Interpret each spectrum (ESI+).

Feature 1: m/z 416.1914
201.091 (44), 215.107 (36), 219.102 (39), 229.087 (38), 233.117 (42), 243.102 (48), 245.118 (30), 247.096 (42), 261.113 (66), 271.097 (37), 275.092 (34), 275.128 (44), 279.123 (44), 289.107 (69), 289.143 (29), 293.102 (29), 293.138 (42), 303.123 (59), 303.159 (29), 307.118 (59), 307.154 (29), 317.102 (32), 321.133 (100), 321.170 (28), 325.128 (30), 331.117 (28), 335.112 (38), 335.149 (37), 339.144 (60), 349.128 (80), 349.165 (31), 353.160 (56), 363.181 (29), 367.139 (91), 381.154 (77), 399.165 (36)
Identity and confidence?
Ion C19H30NO9+, likely [M+NH4]+ of C19H26O9; structure open. Retention time: 6.7 min.
Peak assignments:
- 399.165 C19H27O9+ (loss of NH3)
- 381.154 C19H25O8+ (loss of H2O + NH3)
- 367.139 C18H23O8+ (loss of CH7NO)
- 353.160 C18H25O7+ (loss of CH5NO2)
- 349.128 C18H21O7+ (loss of CH9NO2)
- 339.144 C17H23O7+ (loss of C2H7NO2)
- 335.149 C18H23O6+ (loss of CH7NO3)
- 325.128 C16H21O7+ (loss of C3H9NO2)
- 321.170 C18H25O5+ (loss of CH5NO4)
- 321.133 C17H21O6+ (loss of C2H9NO3)
- 317.102 C17H17O6+ (loss of C2H13NO3)
- 307.154 C17H23O5+
- 307.118 C16H19O6+
- 303.159 C18H23O4+
- 303.123 C17H19O5+
- 293.138 C16H21O5+
- 289.143 C17H21O4+
- 289.107 C16H17O5+
- 279.123 C15H19O5+
- 275.128 C16H19O4+
- 271.097 C16H15O4+
- 233.117 C14H17O3+
- 219.102 C13H15O3+
- 215.107 C14H15O2+
- 201.091 C13H13O2+

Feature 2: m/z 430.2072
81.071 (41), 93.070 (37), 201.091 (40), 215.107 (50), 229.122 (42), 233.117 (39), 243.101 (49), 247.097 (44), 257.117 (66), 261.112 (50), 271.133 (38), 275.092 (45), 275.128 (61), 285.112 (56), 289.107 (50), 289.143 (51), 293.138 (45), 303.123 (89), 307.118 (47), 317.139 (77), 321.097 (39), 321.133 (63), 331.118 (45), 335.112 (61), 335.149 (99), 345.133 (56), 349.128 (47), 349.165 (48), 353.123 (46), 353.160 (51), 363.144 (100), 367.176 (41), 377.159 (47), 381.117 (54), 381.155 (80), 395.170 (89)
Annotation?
Ion C20H32NO9+, likely [M+NH4]+ of C20H28O9; structure open. Retention time: 6.7 min.
Peak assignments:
- 395.170 C20H27O8+ (loss of H2O + NH3)
- 381.155 C19H25O8+ (loss of CH7NO)
- 377.159 C20H25O7+ (loss of 2 H2O + NH3)
- 367.176 C19H27O7+ (loss of CH5NO2)
- 363.144 C19H23O7+ (loss of CH9NO2)
- 353.160 C18H25O7+ (loss of C2H7NO2)
- 349.165 C19H25O6+ (loss of CH7NO3)
- 345.133 C19H21O6+ (loss of CH11NO3)
- 335.149 C18H23O6+ (loss of C2H9NO3)
- 331.118 C18H19O6+ (loss of C2H13NO3)
- 321.133 C17H21O6+
- 317.139 C18H21O5+
- 303.123 C17H19O5+
- 293.138 C16H21O5+
- 289.143 C17H21O4+
- 285.112 C17H17O4+
- 271.133 C17H19O3+
- 215.107 C14H15O2+
- 201.091 C13H13O2+
- 93.070 C7H9+
- 81.071 C6H9+

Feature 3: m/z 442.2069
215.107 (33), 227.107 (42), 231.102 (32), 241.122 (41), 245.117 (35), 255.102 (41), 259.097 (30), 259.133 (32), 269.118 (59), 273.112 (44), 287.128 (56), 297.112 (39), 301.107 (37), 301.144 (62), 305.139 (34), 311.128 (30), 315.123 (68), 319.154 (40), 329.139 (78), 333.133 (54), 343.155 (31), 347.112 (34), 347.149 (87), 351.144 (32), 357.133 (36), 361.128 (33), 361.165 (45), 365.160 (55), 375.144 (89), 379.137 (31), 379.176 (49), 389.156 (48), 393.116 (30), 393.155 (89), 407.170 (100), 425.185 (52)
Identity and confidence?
Ion C21H32NO9+, likely [M+NH4]+ of C21H28O9; structure open. Retention time: 6.8 min.
Peak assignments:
- 407.170 C21H27O8+ (loss of H2O + NH3)
- 393.155 C20H25O8+ (loss of CH7NO)
- 379.176 C20H27O7+ (loss of CH5NO2)
- 375.144 C20H23O7+ (loss of CH9NO2)
- 365.160 C19H25O7+ (loss of C2H7NO2)
- 361.165 C20H25O6+ (loss of CH7NO3)
- 361.128 C19H21O7+ (loss of C2H11NO2)
- 357.133 C20H21O6+ (loss of CH11NO3)
- 351.144 C18H23O7+ (loss of C3H9NO2)
- 347.149 C19H23O6+ (loss of C2H9NO3)
- 343.155 C20H23O5+ (loss of CH9NO4)
- 333.133 C18H21O6+
- 329.139 C19H21O5+
- 319.154 C18H23O5+
- 315.123 C18H19O5+
- 311.128 C19H19O4+
- 305.139 C17H21O5+
- 301.144 C18H21O4+
- 297.112 C18H17O4+
- 259.133 C16H19O3+
- 241.122 C16H17O2+
- 231.102 C14H15O3+
- 227.107 C15H15O2+
- 215.107 C14H15O2+

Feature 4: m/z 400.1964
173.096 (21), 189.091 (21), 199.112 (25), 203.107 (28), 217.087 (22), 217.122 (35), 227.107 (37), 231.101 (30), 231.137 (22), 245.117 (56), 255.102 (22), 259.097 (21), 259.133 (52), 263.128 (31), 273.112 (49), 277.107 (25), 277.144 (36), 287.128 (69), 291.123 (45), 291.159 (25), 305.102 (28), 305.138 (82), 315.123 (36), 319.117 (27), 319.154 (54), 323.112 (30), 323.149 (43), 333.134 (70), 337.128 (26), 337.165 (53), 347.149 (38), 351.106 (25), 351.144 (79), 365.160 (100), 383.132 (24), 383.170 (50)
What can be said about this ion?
Ion C19H30NO8+, likely [M+NH4]+ of C19H26O8; structure open. Retention time: 6.8 min.
Peak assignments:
- 383.170 C19H27O8+ (loss of NH3)
- 365.160 C19H25O7+ (loss of H2O + NH3)
- 351.144 C18H23O7+ (loss of CH7NO)
- 347.149 C19H23O6+ (loss of 2 H2O + NH3)
- 337.165 C18H25O6+ (loss of CH5NO2)
- 333.134 C18H21O6+ (loss of CH9NO2)
- 323.149 C17H23O6+ (loss of C2H7NO2)
- 323.112 C16H19O7+ (loss of C3H11NO)
- 319.154 C18H23O5+ (loss of CH7NO3)
- 315.123 C18H19O5+ (loss of CH11NO3)
- 305.138 C17H21O5+ (loss of C2H9NO3)
- 305.102 C16H17O6+ (loss of C3H13NO2)
- 291.159 C17H23O4+
- 291.123 C16H19O5+
- 287.128 C17H19O4+
- 277.144 C16H21O4+
- 273.112 C16H17O4+
- 263.128 C15H19O4+
- 259.133 C16H19O3+
- 255.102 C16H15O3+
- 217.122 C14H17O2+
- 217.087 C13H13O3+
- 203.107 C13H15O2+
- 199.112 C14H15O+
- 189.091 C12H13O2+
- 173.096 C12H13O+

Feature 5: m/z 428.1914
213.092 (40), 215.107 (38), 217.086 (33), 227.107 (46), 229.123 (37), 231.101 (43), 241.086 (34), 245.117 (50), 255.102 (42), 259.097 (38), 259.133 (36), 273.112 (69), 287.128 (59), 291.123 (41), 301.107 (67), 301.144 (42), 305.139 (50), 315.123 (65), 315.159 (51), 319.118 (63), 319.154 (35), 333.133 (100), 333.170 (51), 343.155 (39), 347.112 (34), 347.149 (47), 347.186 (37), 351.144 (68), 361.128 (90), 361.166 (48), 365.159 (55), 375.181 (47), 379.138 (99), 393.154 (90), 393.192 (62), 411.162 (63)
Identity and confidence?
Ion C20H30NO9+, likely [M+NH4]+ of C20H26O9; structure open. Retention time: 6.8 min.
Peak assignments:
- 379.138 C19H23O8+ (loss of CH7NO)
- 365.159 C19H25O7+ (loss of CH5NO2)
- 361.128 C19H21O7+ (loss of CH9NO2)
- 351.144 C18H23O7+ (loss of C2H7NO2)
- 347.149 C19H23O6+ (loss of CH7NO3)
- 333.170 C19H25O5+ (loss of CH5NO4)
- 333.133 C18H21O6+ (loss of C2H9NO3)
- 319.154 C18H23O5+
- 319.118 C17H19O6+
- 315.159 C19H23O4+
- 315.123 C18H19O5+
- 305.139 C17H21O5+
- 301.144 C18H21O4+
- 301.107 C17H17O5+
- 291.123 C16H19O5+
- 287.128 C17H19O4+
- 259.133 C16H19O3+
- 229.123 C15H17O2+
- 227.107 C15H15O2+
- 217.086 C13H13O3+
- 215.107 C14H15O2+
- 213.092 C14H13O2+

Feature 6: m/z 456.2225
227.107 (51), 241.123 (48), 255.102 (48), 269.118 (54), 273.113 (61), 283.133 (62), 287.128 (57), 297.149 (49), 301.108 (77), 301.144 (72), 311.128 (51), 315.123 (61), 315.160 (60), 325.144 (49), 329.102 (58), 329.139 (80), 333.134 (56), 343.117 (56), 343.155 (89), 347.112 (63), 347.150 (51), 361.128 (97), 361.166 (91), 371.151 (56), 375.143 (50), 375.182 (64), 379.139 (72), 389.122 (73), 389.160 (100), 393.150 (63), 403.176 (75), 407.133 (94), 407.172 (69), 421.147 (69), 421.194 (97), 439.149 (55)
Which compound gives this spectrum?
Composition C22H34NO9+; not identified further. Retention time: 6.8 min.
Peak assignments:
- 407.172 C21H27O8+ (loss of CH7NO)
- 403.176 C22H27O7+ (loss of 2 H2O + NH3)
- 389.160 C21H25O7+ (loss of CH9NO2)
- 379.139 C19H23O8+ (loss of C3H11NO)
- 375.182 C21H27O6+ (loss of CH7NO3)
- 371.151 C21H23O6+ (loss of CH11NO3)
- 361.166 C20H25O6+ (loss of C2H9NO3)
- 361.128 C19H21O7+ (loss of C3H13NO2)
- 347.150 C19H23O6+
- 343.155 C20H23O5+
- 343.117 C19H19O6+
- 329.139 C19H21O5+
- 325.144 C20H21O4+
- 315.160 C19H23O4+
- 311.128 C19H19O4+
- 297.149 C19H21O3+
- 241.123 C16H17O2+
- 227.107 C15H15O2+

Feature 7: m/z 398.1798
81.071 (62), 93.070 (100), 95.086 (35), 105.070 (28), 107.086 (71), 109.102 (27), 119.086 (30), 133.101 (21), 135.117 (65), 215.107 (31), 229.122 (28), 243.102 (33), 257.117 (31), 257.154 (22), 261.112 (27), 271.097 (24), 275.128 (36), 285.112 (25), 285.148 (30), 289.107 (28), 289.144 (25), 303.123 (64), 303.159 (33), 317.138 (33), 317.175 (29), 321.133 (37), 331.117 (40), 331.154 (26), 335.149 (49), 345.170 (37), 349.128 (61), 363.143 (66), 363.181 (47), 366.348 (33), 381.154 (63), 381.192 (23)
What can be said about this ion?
Ion C19H28NO8+, likely [M+NH4]+ of C19H24O8; structure open. Retention time: 6.8 min.
Peak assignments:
- 335.149 C18H23O6+ (loss of CH5NO2)
- 321.133 C17H21O6+ (loss of C2H7NO2)
- 317.138 C18H21O5+ (loss of CH7NO3)
- 303.159 C18H23O4+ (loss of CH5NO4)
- 303.123 C17H19O5+ (loss of C2H9NO3)
- 289.144 C17H21O4+
- 289.107 C16H17O5+
- 285.148 C18H21O3+
- 285.112 C17H17O4+
- 275.128 C16H19O4+
- 271.097 C16H15O4+
- 261.112 C15H17O4+
- 257.154 C17H21O2+
- 257.117 C16H17O3+
- 229.122 C15H17O2+
- 215.107 C14H15O2+
- 135.117 C10H15+
- 133.101 C10H13+
- 119.086 C9H11+
- 109.102 C8H13+
- 107.086 C8H11+
- 105.070 C8H9+
- 95.086 C7H11+
- 93.070 C7H9+
- 81.071 C6H9+

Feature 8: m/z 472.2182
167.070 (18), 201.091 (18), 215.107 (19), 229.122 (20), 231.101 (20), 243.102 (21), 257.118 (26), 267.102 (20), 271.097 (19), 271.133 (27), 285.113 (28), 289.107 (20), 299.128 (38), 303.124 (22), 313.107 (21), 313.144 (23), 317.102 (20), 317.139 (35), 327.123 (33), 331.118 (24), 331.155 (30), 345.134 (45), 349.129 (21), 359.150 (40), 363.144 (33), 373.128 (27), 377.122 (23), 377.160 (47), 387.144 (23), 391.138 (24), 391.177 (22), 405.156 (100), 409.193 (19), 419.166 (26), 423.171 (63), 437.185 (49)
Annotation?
Ion C22H34NO10+, likely [M+NH4]+ of C22H30O10; structure open. Retention time: 6.8 min.
Peak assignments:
- 405.156 C21H25O8+ (loss of CH9NO2)
- 391.177 C21H27O7+ (loss of CH7NO3)
- 387.144 C21H23O7+ (loss of CH11NO3)
- 377.160 C20H25O7+ (loss of C2H9NO3)
- 373.128 C20H21O7+ (loss of C2H13NO3)
- 363.144 C19H23O7+
- 359.150 C20H23O6+
- 345.134 C19H21O6+
- 331.155 C19H23O5+
- 327.123 C19H19O5+
- 313.144 C19H21O4+
- 257.118 C16H17O3+
- 243.102 C15H15O3+
- 231.101 C14H15O3+
- 215.107 C14H15O2+
- 201.091 C13H13O2+
- 167.070 C9H11O3+

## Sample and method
Source given for the study: environmental samples
MS platform: Q Exactive
Preparation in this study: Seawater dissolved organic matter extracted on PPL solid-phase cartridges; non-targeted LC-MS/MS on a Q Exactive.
Extract: PPL solid-phase extraction
Material: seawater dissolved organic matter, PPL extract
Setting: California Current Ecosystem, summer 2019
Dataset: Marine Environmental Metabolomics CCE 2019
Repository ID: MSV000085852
